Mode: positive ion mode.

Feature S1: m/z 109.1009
[55.055 / 0.07 <C4H7+>; 67.054 / 1.00 <C5H7+>; 67.935 / 0.03; 68.058 / 0.03; 69.070 / 0.03; 77.999 / 0.18; 79.054 / 0.08 <C6H7+>; 81.070 / 0.32 <C6H9+>; 85.007 / 0.03; 86.006 / 0.10; 87.004 / 0.95; 96.009 / 0.08; 107.085 / 0.04; 109.101 / 0.94 <precursor>]
The ion is C8H13+. It comes off at 337 s.

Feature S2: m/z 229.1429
[57.034 / 0.10 <C3H5O+>; 59.050 / 0.04 <C3H7O+>; 67.054 / 0.57 <C5H7+>; 81.070 / 0.08 <C6H9+>; 83.085 / 0.07 <C6H11+>; 93.069 / 0.04; 95.085 / 0.07 <C7H11+>; 109.101 / 1.00 <C8H13+>; 111.080 / 0.05 <C7H11O+>; 119.085 / 0.09 <C9H11+>; 137.096 / 0.06 <C9H13O+>; 155.106 / 0.11 <C9H15O2+>; 173.117 / 0.25 <C9H17O3+>; 229.142 / 0.37 <precursor>]
Likely formula C12H20O4 ([M+H]+, ion C12H21O4+). It comes off at 338 s.

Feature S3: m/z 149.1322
[55.055 / 0.02 <C4H7+>; 67.054 / 0.15 <C5H7+>; 69.070 / 0.07 <C5H9+>; 79.054 / 0.16 <C6H7+>; 81.070 / 0.37 <C6H9+>; 83.086 / 0.03 <C6H11+>; 91.054 / 0.04 <C7H7+>; 93.070 / 0.47 <C7H9+>; 95.085 / 0.05 <C7H11+>; 107.049 / 0.03; 107.085 / 0.37 <C8H11+>; 121.028 / 0.02; 121.101 / 0.16 <C9H13+>; 149.132 / 1.00 <precursor>]
The ion is C11H17+. It comes off at 338 s.

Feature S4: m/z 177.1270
[79.054 / 0.13 <C6H7+>; 81.070 / 0.13 <C6H9+>; 91.054 / 0.24 <C7H7+>; 93.070 / 0.26 <C7H9+>; 107.049 / 0.14 <C7H7O+>; 107.085 / 0.16 <C8H11+>; 117.070 / 0.24 <C9H9+>; 119.049 / 0.19 <C8H7O+>; 121.101 / 0.17 <C9H13+>; 131.086 / 0.16 <C10H11+>; 133.101 / 0.19 <C10H13+>; 153.937 / 0.08; 159.117 / 0.15 <C12H15+>; 177.127 / 1.00 <precursor>]
The ion is C12H17O+. It comes off at 339 s.

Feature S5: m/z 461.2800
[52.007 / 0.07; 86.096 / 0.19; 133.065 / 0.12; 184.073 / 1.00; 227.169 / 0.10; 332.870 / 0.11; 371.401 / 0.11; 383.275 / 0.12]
Unassigned. It comes off at 355 s.

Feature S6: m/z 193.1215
[58.066 / 0.33; 81.034 / 0.26 <C5H5O+>; 81.070 / 0.16 <C6H9+>; 91.054 / 0.14 <C7H7+>; 95.049 / 0.12 <C6H7O+>; 95.085 / 0.12 <C7H11+>; 111.968 / 0.20; 119.085 / 0.18 <C9H11+>; 133.065 / 0.13 <C9H9O+>; 133.101 / 0.14 <C10H13+>; 135.044 / 1.00 <C8H7O2+>; 146.974 / 0.15; 169.990 / 0.19; 193.122 / 0.42 <precursor>]
The ion is C12H17O2+. It comes off at 367 s.
Structure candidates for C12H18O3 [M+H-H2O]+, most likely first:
35% 2-furan-octanoic acid, O=C(O)CCCCCCCc1ccco1
5% Jasmonic acid, CCC=CCC1C(=O)CCC1CC(=O)O
60% something else

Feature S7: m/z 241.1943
[105.070 / 0.03 <C8H9+>; 117.070 / 0.07 <C9H9+>; 129.070 / 0.14 <C10H9+>; 131.086 / 0.11 <C10H11+>; 143.085 / 0.17 <C11H11+>; 145.101 / 0.03 <C11H13+>; 157.101 / 0.15 <C12H13+>; 171.116 / 0.29 <C13H15+>; 173.132 / 0.21 <C13H17+>; 185.132 / 0.21 <C14H17+>; 199.148 / 0.22 <C15H19+>; 208.884 / 0.03; 236.879 / 0.03; 241.195 / 1.00 <precursor>]
The ion is C18H25+. It comes off at 384 s.

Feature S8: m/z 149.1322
[55.055 / 0.02 <C4H7+>; 67.055 / 0.17 <C5H7+>; 69.070 / 0.09 <C5H9+>; 79.054 / 0.17 <C6H7+>; 81.070 / 0.43 <C6H9+>; 83.086 / 0.03 <C6H11+>; 91.054 / 0.05 <C7H7+>; 93.070 / 0.47 <C7H9+>; 95.086 / 0.05 <C7H11+>; 105.070 / 0.02 <C8H9+>; 107.085 / 0.40 <C8H11+>; 121.028 / 0.02; 121.101 / 0.19 <C9H13+>; 149.132 / 1.00 <precursor>]
The ion is C11H17+. It comes off at 388 s.

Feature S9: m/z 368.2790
[60.045 / 0.07 <C2H6NO+>; 71.086 / 0.11 <C5H11+>; 81.070 / 0.07 <C6H9+>; 93.070 / 0.10 <C7H9+>; 99.081 / 0.10 <C6H11O+>; 107.085 / 0.07 <C8H11+>; 259.205 / 0.09 <C18H27O+>; 276.232 / 0.15 <C18H30NO+>; 277.214 / 0.10; 291.231 / 0.10 <C19H31O2+>; 294.242 / 0.07 <C18H32NO2+>; 308.258 / 1.00 <C19H34NO2+>; 309.264 / 0.08; 350.268 / 0.07 <C21H36NO3+>]
The ion is C21H38NO4+. It comes off at 392 s.

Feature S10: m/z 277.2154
[67.054 / 0.24 <C5H7+>; 69.070 / 0.14 <C5H9+>; 79.054 / 0.30 <C6H7+>; 81.070 / 0.34 <C6H9+>; 93.070 / 0.61 <C7H9+>; 95.085 / 0.25 <C7H11+>; 105.070 / 0.14 <C8H9+>; 107.085 / 0.36 <C8H11+>; 121.101 / 0.27 <C9H13+>; 135.117 / 0.32 <C10H15+>; 147.117 / 0.15 <C11H15+>; 149.132 / 0.22 <C11H17+>; 161.132 / 0.15 <C12H17+>; 277.215 / 1.00 <precursor>]
The ion is C18H29O2+. It comes off at 393 s.

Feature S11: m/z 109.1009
[55.055 / 0.07 <C4H7+>; 65.039 / 0.02; 67.054 / 1.00 <C5H7+>; 68.058 / 0.03; 69.070 / 0.03; 77.999 / 0.04; 79.054 / 0.04 <C6H7+>; 81.070 / 0.26 <C6H9+>; 86.006 / 0.02; 87.004 / 0.24; 96.009 / 0.02; 107.085 / 0.04; 109.101 / 0.97 <precursor>]
The ion is C8H13+. It comes off at 394 s.

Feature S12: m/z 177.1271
[67.054 / 0.07 <C5H7+>; 79.054 / 0.09 <C6H7+>; 81.070 / 0.14 <C6H9+>; 91.054 / 0.07 <C7H7+>; 93.070 / 0.20 <C7H9+>; 105.070 / 0.05 <C8H9+>; 107.085 / 0.09 <C8H11+>; 117.070 / 0.09 <C9H9+>; 121.101 / 0.06 <C9H13+>; 131.085 / 0.09 <C10H11+>; 133.101 / 0.15 <C10H13+>; 149.132 / 0.11 <C11H17+>; 159.117 / 0.29 <C12H15+>; 177.127 / 1.00 <precursor>]
The ion is C12H17O+. It comes off at 395 s.

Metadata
Sample origin: Mus musculus
MS platform: Q Exactive
Preparation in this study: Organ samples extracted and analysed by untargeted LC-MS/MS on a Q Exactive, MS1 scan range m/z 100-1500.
Sample: material: heart; sex: female
Data set: ABX 3D Mouse Plates 22-28
Tags: 3DMouse
